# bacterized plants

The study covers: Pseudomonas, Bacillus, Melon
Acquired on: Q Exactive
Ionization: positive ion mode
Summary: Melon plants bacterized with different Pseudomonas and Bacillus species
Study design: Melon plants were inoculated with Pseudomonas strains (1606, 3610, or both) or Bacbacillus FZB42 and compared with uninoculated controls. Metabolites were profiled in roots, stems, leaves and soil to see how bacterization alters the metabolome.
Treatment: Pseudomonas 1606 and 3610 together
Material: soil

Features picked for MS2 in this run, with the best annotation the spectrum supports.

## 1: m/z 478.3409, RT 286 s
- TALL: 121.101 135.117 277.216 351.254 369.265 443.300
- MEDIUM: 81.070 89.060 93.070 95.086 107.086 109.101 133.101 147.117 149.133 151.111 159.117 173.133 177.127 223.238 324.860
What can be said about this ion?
C24H48NO8+; most likely C24H44O8 as [M+NH4]+. No structure assigned. Class: Glycerolipids. Confidence 0.98.
Candidates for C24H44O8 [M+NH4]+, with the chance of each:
8% O=C(CCCCCCCC=CCCCCCCCC(=O)OCC(O)CO)OCC(O)CO (in silico)
7% bis(1,3-dihydroxypropan-2-yl) (Z)-octadec-9-enedioate, O=C(CCCCCCCC=CCCCCCCCC(=O)OC(CO)CO)OC(CO)CO
85% something else

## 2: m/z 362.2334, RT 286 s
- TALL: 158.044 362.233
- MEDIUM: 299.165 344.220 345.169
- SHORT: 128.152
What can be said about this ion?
Composition C21H32NO4+; not identified further. Another ion of the same compound would help confirm this. Confidence 0.91.

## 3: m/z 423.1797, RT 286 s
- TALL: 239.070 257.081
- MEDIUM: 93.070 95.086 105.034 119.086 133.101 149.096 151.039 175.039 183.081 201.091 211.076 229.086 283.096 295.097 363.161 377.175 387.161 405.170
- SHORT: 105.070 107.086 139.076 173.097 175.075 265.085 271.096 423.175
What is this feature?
Composition C25H27O6+; not identified further. Confidence 0.92.

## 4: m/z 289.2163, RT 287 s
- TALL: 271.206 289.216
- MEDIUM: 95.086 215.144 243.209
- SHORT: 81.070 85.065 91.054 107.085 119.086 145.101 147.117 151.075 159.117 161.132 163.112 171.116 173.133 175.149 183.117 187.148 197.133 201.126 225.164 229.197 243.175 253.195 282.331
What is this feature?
Best formula C19H28O2 as [M+H]+; not identified further.

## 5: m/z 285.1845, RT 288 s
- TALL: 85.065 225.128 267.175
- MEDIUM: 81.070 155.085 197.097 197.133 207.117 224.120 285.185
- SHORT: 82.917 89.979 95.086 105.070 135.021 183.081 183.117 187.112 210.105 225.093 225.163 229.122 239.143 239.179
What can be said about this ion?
Composition C19H25O2+; not identified further. Confidence 1.00.
